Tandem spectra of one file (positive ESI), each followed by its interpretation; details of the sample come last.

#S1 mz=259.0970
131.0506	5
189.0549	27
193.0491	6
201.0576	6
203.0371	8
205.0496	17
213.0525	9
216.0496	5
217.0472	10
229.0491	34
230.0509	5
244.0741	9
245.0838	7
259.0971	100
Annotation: Composition C15H15O4+; not identified further. tR 4.6 min.
Chance of each structure for C15H14O4 [M+H]+: 5-Methoxyseselin, COc1cc2c(c3oc(=O)ccc13)C=CC(C)(C)O2: 0.32 | Alloxanthoxyletin, COc1cc2oc(=O)ccc2c2c1C=CC(C)(C)O2: 0.10 | 5-hydroxy-2,2,8-trimethylpyrano[2,3-f]chromen-10-one, Cc1cc(=O)c2c3c(c(O)cc2o1)C=CC(C)(C)O3: 0.08 | 4-methoxy-8,8-dimethylpyrano[2,3-f]chromen-2-one, COc1cc(=O)oc2c3c(ccc12)OC(C)(C)C=C3: 0.07 | Xanthoxyletin, COc1c2c(cc3oc(=O)ccc13)OC(C)(C)C=C2: 0.05 | other: 0.38

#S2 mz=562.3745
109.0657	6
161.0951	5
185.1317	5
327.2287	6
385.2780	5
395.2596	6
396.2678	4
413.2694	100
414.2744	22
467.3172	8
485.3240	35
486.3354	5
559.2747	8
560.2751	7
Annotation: Ion C32H52NO7+, likely [M+NH4]+ of C32H48O7; structure open. tR 6.7 min.

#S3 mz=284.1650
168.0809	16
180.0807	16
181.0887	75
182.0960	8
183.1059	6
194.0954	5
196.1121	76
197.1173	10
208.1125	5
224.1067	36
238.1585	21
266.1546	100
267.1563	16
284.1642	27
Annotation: Ion C18H22NO2+, likely [M+H]+ of C18H21NO2; structure open. tR 5.8 min.

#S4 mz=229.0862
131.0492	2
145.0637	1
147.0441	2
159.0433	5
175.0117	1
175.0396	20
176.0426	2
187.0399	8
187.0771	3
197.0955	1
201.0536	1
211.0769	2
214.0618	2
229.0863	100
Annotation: Ion C14H13O3+, likely [M+H]+ of C14H12O3; structure open. tR 4.5 min.
Chance of each structure for C14H12O3 [M+H]+: Seselin, CC1(C)C=Cc2c(ccc3ccc(=O)oc23)O1: 0.19 | Xanthyletin, CC1(C)C=Cc2cc3ccc(=O)oc3cc2O1: 0.11 | other: 0.70

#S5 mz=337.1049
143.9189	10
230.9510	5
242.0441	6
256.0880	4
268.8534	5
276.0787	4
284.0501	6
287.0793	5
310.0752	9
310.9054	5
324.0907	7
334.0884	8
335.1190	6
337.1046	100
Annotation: Unassigned. tR 6.2 min.

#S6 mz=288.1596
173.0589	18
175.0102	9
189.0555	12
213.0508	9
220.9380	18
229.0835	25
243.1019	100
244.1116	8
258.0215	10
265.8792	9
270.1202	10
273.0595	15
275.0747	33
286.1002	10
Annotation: Composition C17H22NO3+; not identified further. tR 6.0 min.

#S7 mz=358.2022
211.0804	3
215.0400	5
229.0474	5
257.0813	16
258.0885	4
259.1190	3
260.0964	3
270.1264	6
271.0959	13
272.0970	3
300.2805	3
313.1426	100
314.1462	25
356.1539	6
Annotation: Composition C21H28NO4+; not identified further. tR 6.8 min.

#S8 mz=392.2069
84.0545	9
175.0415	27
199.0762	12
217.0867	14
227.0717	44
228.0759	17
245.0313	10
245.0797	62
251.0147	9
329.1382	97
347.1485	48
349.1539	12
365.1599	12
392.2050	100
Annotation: Composition C21H30NO6+; not identified further. tR 5.9 min.

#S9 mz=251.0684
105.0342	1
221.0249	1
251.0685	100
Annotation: Composition C14H12NaO3+; not identified further. Another ion of the same compound would help confirm this. tR 5.4 min.

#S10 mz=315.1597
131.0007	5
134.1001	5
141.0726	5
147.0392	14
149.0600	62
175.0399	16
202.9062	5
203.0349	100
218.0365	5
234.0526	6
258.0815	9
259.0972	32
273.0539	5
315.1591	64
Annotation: Ion C19H23O4+, likely [M+H]+ of C19H22O4; structure open. tR 6.4 min.
Chance of each structure for C19H22O4 [M+H]+: Eriosemation, CC(C)=CCc1c(O)c(CC=C(C)C)c2occc(=O)c2c1O: 0.37 | 6,7-dihydroxy-5,8-bis(3-methylbut-2-enyl)chromen-2-one, CC(C)=CCc1c(O)c(O)c(CC=C(C)C)c2oc(=O)ccc12: 0.12 | 6,8-dihydroxy-5,7-bis(3-methylbut-2-enyl)chromen-4-one, CC(C)=CCc1c(O)c(CC=C(C)C)c2c(=O)ccoc2c1O: 0.08 | other: 0.43

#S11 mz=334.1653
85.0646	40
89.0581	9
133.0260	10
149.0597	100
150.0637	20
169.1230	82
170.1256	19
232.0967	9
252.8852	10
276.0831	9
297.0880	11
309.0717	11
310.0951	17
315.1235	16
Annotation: Composition C18H24NO5+; not identified further. tR 6.5 min.

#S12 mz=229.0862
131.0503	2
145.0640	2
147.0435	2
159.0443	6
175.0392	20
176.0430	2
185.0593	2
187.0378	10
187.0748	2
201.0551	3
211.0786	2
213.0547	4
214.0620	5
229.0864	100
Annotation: Ion C14H13O3+, likely [M+H]+ of C14H12O3; structure open. Class: Coumarins and derivatives. tR 5.9 min.
Chance of each structure for C14H12O3 [M+H]+: Seselin, CC1(C)C=Cc2c(ccc3ccc(=O)oc23)O1: 0.10 | Xanthyletin, CC1(C)C=Cc2cc3ccc(=O)oc3cc2O1: 0.10 | other: 0.80

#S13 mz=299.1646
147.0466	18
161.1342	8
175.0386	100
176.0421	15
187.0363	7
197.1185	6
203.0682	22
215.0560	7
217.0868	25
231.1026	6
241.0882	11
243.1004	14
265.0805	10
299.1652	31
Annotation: Composition C19H23O3+; not identified further. tR 7.0 min.
Chance of each structure for C19H22O3 [M+H]+: ostruthin, CC(C)=CCCC(C)=CCc1cc2ccc(=O)oc2cc1O: 0.25 | CC(C)=CCCC1(C)CCc2cc3ccc(=O)oc3cc2O1: 0.08 | CC(C)=CCCC1(C)CCc2c(ccc3ccc(=O)oc23)O1: 0.07 | 8-geranylumbelliferone, CC(C)=CCCC(C)=CCc1c(O)ccc2ccc(=O)oc12: 0.04 | 7-hydroxy-8-(7-methyl-3-methylideneoct-6-enyl)chromen-2-one, C=C(CCC=C(C)C)CCc1c(O)ccc2ccc(=O)oc12: 0.03 | other: 0.53

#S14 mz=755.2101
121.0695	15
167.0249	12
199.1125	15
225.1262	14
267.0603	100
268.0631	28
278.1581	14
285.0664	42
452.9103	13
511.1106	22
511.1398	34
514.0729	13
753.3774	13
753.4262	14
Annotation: No annotation. tR 4.6 min.

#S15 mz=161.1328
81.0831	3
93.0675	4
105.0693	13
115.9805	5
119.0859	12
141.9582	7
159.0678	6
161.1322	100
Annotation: Composition C12H17+; not identified further. tR 6.5 min.

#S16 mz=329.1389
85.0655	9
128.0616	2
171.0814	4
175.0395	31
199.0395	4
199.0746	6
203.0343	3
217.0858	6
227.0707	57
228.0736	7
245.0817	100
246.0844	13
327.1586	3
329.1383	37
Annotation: Composition C19H21O5+; not identified further. Class: Coumarins and derivatives. tR 5.9 min.

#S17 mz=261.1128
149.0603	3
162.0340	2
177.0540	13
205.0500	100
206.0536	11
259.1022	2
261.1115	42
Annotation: Ion C15H17O4+, likely [M+H]+ of C15H16O4; structure open. tR 5.3 min.

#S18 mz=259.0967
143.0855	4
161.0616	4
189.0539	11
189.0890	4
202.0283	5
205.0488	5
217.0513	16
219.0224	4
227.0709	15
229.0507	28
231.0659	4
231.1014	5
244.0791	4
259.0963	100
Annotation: Composition C15H15O4+; not identified further. tR 4.6 min.
Chance of each structure for C15H14O4 [M+H]+: Xanthoxyletin, COc1c2c(cc3oc(=O)ccc13)OC(C)(C)C=C2: 0.25 | Alloxanthoxyletin, COc1cc2oc(=O)ccc2c2c1C=CC(C)(C)O2: 0.12 | COc1c2c(cc3oc(=O)ccc13)OC(=C(C)C)C2 (in silico): 0.03 | other: 0.60

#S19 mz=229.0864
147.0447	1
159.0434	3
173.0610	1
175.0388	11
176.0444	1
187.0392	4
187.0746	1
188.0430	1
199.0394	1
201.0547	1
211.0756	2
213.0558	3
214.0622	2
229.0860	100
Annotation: Ion C14H13O3+, likely [M+H]+ of C14H12O3; structure open. Class: Coumarins and derivatives. tR 6.5 min.
Chance of each structure for C14H12O3 [M+H]+: Seselin, CC1(C)C=Cc2c(ccc3ccc(=O)oc23)O1: 0.10 | Xanthyletin, CC1(C)C=Cc2cc3ccc(=O)oc3cc2O1: 0.10 | other: 0.80

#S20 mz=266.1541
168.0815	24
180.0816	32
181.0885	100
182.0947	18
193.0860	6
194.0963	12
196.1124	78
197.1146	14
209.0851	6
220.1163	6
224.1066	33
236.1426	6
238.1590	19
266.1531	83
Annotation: Composition C18H20NO+; not identified further. tR 5.8 min.

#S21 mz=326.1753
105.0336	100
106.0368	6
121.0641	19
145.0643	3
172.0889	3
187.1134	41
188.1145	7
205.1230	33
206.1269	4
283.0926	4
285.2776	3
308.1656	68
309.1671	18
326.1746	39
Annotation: Ion C20H24NO3+, likely [M+H]+ of C20H23NO3; structure open. tR 5.3 min.

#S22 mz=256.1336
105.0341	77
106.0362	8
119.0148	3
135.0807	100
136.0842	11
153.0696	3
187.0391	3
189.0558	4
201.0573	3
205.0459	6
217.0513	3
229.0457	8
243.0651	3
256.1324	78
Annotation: Composition C16H18NO2+; not identified further. Class: Benzene and substituted derivatives. tR 4.6 min.

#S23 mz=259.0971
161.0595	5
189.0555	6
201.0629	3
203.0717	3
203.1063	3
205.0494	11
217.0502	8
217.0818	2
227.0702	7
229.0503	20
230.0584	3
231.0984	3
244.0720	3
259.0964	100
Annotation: Composition C15H15O4+; not identified further. tR 5.2 min.

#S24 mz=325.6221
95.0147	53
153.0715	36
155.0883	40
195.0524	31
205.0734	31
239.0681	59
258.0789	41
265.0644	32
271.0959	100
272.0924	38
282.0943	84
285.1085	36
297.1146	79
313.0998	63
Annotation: Not annotated. tR 4.8 min.

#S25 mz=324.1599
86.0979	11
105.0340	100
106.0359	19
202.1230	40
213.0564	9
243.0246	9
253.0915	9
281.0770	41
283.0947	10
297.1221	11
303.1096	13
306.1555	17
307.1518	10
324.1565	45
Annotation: Composition C20H22NO3+; not identified further. tR 4.5 min.

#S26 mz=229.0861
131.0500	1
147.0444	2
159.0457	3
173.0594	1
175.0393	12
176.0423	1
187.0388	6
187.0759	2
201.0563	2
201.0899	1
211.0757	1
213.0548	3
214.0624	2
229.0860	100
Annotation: Ion C14H13O3+, likely [M+H]+ of C14H12O3; structure open. tR 6.0 min.
Chance of each structure for C14H12O3 [M+H]+: Seselin, CC1(C)C=Cc2c(ccc3ccc(=O)oc23)O1: 0.10 | Xanthyletin, CC1(C)C=Cc2cc3ccc(=O)oc3cc2O1: 0.10 | other: 0.80

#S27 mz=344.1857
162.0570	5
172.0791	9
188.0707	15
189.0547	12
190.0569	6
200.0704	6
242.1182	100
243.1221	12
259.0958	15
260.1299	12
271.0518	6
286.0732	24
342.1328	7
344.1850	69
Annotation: Composition C20H26NO4+; not identified further. Class: Quinolines and derivatives. tR 5.5 min.

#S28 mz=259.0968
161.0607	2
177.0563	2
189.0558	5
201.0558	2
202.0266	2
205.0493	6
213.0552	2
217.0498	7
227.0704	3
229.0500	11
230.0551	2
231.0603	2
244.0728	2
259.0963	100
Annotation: Composition C15H15O4+; not identified further. May be an in-source fragment. tR 6.4 min.

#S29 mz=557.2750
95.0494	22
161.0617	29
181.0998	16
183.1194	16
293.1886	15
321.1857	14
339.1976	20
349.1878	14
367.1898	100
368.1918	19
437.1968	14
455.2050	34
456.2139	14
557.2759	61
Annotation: Composition C31H41O9+; not identified further. tR 6.7 min.

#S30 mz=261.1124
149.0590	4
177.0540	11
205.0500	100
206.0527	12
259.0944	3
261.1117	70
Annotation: Ion C15H17O4+, likely [M+H]+ of C15H16O4; structure open. tR 5.3 min.

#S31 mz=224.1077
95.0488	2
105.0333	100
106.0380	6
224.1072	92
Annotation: Composition C15H14NO+; not identified further. tR 4.7 min.

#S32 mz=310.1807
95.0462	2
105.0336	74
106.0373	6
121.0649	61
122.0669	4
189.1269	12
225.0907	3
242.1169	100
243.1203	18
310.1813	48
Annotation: Composition C20H24NO2+; not identified further. tR 6.6 min.

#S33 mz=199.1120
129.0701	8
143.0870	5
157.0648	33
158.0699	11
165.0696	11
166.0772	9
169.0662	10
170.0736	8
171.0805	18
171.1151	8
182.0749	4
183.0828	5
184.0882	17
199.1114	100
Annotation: Composition C14H15O+; not identified further. tR 4.6 min.

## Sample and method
Organism: Citrus sinensis
Mass spectrometer: maXis 4G
Preparation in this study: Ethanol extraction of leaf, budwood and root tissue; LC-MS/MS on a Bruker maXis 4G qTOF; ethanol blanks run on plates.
Extract: ethanol
Setting: orchard grove
Material: Roots
Genotype: rootstock Swingle
Strain: Valencia scion
Health: Sick
Disease rating: 4
Study: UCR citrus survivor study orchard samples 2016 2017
